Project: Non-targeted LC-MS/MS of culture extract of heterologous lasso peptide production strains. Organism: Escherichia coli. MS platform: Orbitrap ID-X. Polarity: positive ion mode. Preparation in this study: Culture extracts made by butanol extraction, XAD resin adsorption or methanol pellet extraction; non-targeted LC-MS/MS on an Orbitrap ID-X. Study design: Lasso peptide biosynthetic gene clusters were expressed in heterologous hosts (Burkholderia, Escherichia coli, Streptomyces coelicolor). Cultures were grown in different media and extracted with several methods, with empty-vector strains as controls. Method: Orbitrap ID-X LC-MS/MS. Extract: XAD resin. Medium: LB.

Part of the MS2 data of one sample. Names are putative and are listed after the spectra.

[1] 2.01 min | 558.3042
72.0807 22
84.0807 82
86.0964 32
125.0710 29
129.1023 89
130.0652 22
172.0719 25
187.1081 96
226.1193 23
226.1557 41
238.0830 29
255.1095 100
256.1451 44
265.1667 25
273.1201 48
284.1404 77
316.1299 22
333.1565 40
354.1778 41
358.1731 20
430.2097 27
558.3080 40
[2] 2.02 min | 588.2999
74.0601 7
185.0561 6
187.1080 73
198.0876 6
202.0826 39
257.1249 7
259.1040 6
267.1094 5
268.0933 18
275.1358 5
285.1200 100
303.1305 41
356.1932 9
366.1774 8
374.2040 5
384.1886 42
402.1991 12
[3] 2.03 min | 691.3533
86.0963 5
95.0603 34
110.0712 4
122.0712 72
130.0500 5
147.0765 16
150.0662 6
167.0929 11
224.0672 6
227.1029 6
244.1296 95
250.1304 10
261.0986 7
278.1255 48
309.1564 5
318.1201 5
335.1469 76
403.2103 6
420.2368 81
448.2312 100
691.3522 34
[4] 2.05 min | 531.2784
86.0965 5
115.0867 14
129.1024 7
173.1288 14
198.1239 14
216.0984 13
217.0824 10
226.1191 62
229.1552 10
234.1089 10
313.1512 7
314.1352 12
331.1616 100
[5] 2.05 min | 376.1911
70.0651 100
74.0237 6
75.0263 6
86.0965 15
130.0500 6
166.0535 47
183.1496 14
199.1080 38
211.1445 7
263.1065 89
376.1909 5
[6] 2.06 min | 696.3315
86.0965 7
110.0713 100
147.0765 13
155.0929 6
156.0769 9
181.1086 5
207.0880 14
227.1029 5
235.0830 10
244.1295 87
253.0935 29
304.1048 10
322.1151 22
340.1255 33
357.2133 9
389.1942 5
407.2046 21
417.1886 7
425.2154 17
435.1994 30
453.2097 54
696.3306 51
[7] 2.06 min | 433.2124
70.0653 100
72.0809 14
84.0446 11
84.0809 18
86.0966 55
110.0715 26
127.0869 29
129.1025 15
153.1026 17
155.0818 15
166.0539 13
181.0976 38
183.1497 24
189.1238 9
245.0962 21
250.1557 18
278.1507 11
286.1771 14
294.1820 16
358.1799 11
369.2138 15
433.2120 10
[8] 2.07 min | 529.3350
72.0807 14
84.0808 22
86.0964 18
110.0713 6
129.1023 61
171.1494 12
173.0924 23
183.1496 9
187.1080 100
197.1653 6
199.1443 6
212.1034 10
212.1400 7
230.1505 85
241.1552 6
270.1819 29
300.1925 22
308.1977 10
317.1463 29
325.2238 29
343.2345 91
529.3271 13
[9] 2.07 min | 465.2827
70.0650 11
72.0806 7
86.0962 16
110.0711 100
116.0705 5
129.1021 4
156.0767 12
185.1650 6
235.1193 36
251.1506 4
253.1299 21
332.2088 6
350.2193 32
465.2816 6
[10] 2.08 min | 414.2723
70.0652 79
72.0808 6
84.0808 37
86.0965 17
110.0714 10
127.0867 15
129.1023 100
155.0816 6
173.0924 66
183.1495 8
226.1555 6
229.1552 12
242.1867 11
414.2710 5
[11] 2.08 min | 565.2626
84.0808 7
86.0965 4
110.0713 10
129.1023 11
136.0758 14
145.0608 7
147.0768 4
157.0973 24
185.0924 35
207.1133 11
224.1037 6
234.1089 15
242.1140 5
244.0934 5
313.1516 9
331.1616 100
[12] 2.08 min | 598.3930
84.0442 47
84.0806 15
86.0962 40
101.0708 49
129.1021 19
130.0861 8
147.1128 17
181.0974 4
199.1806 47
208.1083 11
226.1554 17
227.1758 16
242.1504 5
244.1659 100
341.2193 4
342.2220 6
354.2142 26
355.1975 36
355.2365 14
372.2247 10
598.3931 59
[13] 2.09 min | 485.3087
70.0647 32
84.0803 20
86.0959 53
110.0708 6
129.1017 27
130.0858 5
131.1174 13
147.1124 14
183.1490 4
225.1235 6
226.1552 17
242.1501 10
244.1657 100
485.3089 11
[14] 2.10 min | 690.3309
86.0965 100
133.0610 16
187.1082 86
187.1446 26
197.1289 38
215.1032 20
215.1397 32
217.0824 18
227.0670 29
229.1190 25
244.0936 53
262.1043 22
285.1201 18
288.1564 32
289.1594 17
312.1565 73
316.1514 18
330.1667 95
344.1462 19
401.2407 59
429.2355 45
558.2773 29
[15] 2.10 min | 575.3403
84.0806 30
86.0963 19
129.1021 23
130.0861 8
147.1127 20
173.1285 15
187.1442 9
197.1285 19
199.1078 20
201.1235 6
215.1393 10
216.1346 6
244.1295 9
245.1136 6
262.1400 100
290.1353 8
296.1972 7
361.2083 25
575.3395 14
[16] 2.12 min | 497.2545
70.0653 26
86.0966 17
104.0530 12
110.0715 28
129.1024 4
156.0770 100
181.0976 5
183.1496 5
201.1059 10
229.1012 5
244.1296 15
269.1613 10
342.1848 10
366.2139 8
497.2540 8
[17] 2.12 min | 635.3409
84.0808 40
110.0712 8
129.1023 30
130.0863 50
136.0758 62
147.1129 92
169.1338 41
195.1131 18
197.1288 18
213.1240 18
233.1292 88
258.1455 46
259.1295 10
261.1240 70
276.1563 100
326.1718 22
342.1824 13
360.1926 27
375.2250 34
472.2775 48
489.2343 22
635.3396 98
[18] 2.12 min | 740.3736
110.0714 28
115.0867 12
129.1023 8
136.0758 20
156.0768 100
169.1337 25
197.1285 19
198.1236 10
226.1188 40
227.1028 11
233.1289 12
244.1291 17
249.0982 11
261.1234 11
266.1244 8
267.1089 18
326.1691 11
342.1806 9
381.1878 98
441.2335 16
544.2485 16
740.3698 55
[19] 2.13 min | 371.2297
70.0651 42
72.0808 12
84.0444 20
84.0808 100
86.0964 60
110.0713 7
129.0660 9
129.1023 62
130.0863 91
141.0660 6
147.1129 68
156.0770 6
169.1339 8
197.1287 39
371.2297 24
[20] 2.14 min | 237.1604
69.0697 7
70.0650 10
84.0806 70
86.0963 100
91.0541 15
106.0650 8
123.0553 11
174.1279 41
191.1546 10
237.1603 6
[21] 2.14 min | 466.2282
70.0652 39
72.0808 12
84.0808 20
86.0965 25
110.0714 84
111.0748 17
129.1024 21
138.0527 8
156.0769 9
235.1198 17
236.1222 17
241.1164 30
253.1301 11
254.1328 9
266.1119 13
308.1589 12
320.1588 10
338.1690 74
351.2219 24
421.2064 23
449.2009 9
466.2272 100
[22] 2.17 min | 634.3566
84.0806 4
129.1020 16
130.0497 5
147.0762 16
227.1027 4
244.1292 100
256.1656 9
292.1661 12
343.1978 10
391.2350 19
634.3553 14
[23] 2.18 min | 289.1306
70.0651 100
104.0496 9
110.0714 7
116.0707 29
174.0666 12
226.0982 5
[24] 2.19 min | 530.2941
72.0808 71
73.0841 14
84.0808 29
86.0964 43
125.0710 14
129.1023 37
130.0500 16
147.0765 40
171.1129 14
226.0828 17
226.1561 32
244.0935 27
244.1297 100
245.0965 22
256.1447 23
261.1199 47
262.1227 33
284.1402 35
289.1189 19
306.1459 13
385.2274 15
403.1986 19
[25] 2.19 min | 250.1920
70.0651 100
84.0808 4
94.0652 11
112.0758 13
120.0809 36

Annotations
1 (558.3042): Ion C27H40N7O6+, likely [M+H]+ of C27H39N7O6; structure open. Likely class: Polypeptides.
Possible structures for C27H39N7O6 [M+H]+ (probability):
  NCCCCC(N)C(=O)N1CCCC1C(=O)NC(Cc1c[nH]c2ccccc12)C(=O)NC(CCC(N)=O)C(=O)O (in silico) (10%)
  not listed (90%)
2 (588.2999): Ion C24H42N7O10+, likely [M+H]+ of C24H41N7O10; structure open. Likely class: Carboxylic acids and derivatives.
3 (691.3533): Ion C30H47N10O9+, likely [M+H]+ of C30H46N10O9; structure open. Likely class: Polypeptides.
4 (531.2784): Ion C22H39N6O9+, likely [M+H]+ of C22H38N6O9; structure open. Likely class: Polypeptides.
5 (376.1911): Ion C16H30N3O5S+, likely [M+H]+ of C16H29N3O5S; structure open. Likely class: Polypeptides. (p = 0.97).
Possible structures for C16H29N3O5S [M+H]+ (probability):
  CCC(C)C(N)C(=O)N1CCCC1C(=O)NC(CCS(C)=O)C(=O)O (in silico) (14%)
  CC(C)CC(N)C(=O)N1CCCC1C(=O)NC(CCS(C)=O)C(=O)O (in silico) (6%)
  not listed (80%)
6 (696.3315): Ion C29H46N9O11+, likely [M+H]+ of C29H45N9O11; structure open. Likely class: Polypeptides.
7 (433.2124): Ion C18H33N4O6S+, likely [M+H]+ of C18H32N4O6S; structure open. Likely class: Polypeptides. (p = 0.99)
8 (529.3350): Ion C24H45N6O7+, likely [M+H]+ of C24H44N6O7; structure open. Likely class: Polypeptides. (p = 0.99)
9 (465.2827): Ion C22H37N6O5+, likely [M+H]+ of C22H36N6O5; structure open. Likely class: Polypeptides.
10 (414.2723): Ion C19H36N5O5+, likely [M+H]+ of C19H35N5O5; structure open. Likely class: Polypeptides. (p = 0.99)
11 (565.2626): Ion C25H37N6O9+, likely [M+H]+ of C25H36N6O9; structure open. Likely class: Polypeptides. (p = 0.95).
Possible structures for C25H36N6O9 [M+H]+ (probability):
  CC(N)C(=O)NC(Cc1ccc(O)cc1)C(=O)N1CCCC1C(=O)NC(CO)C(=O)NCC(=O)NC(C)C(=O)O (in silico) (10%)
  CC(NC(=O)CNC(=O)C(CO)NC(=O)C1CCCN1C(=O)C(C)NC(=O)C(N)Cc1ccc(O)cc1)C(=O)O (in silico) (3%)
  not listed (87%)
12 (598.3930): Ion C28H52N7O7+, likely [M+H]+ of C28H51N7O7; structure open. (p = 1.00)
13 (485.3087): Ion C22H41N6O6+, likely [M+H]+ of C22H40N6O6; structure open. Likely class: Polypeptides. (p = 0.97).
Possible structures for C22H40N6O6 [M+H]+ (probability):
  CCC(C)C(N)C(=O)NC(CCC(N)=O)C(=O)N1CCCC1C(=O)NC(CCCCN)C(=O)O (in silico) (17%)
  CC(C)CC(N)C(=O)NC(CCC(N)=O)C(=O)N1CCCC1C(=O)NC(CCCCN)C(=O)O (in silico) (3%)
  not listed (80%)
14 (690.3309): Ion C28H48N7O13+, likely [M+H]+ of C28H47N7O13; structure open. (p = 0.96)
15 (575.3403): Ion C25H47N6O9+, likely [M+H]+ of C25H46N6O9; structure open. Likely class: Polypeptides.
16 (497.2545): Ion C22H37N6O5S+, likely [M+H]+ of C22H36N6O5S; structure open. (p = 0.96)
17 (635.3409): Ion C30H47N6O9+, likely [M+H]+ of C30H46N6O9; structure open. (p = 1.00)
18 (740.3736): Ion C35H50N9O9+, likely [M+H]+ of C35H49N9O9; structure open. Likely class: Carboxylic acids and derivatives.
Possible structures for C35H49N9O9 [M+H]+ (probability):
  CC(C)C(N)C(=O)N1CCCC1C(=O)NC(Cc1ccc(O)cc1)C(=O)N1CCCC1C(=O)NC(CCC(N)=O)C(=O)NC(Cc1cnc[nH]1)C(=O)O (in silico) (10%)
  not listed (90%)
19 (371.2297): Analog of PyroGlu-Pro-Lys (NCCCCC(NC(=O)C1CCCN1C(=O)C1CCC(=O)N1)C(=O)O); mass difference +16.0313, +CH4. (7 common, 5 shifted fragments) So [M+H]+ of C17H30N4O5. The formula is firmer than the structure.
20 (237.1604): Ion C13H21N2O2+, likely [M+H]+ of C13H20N2O2; structure open. Likely class: Benzene and substituted derivatives. (p = 1.00).
Possible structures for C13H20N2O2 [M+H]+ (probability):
  NCCCCCNC(=O)C(O)c1ccccc1 (in silico) (24%)
  not listed (76%)
21 (466.2282): Ion C19H33N5NaO7+, likely [M+Na]+ of C19H33N5O7; structure open.
22 (634.3566): Ion C30H48N7O8+, likely [M+H]+ of C30H47N7O8; structure open. Likely class: Carboxylic acids and derivatives.
Possible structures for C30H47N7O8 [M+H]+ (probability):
  CC(C)C(NC(=O)C(CCCCN)NC(=O)C(N)Cc1ccc(O)cc1)C(=O)N1CCCC1C(=O)NC(CCC(N)=O)C(=O)O (in silico) (21%)
  CC(C)C(NC(=O)C(Cc1ccc(O)cc1)NC(=O)C(N)CCCCN)C(=O)N1CCCC1C(=O)NC(CCC(N)=O)C(=O)O (in silico) (4%)
  not listed (75%)
23 (289.1306): Level 4: C14H16N4O3 | [M+H]+.
24 (530.2941): Ion C22H40N7O8+, likely [M+H]+ of C22H39N7O8; structure open. Likely class: Polypeptides. (p = 0.93)
25 (250.1920): Ion C14H24N3O+, likely [M+H]+ of C14H23N3O; structure open.
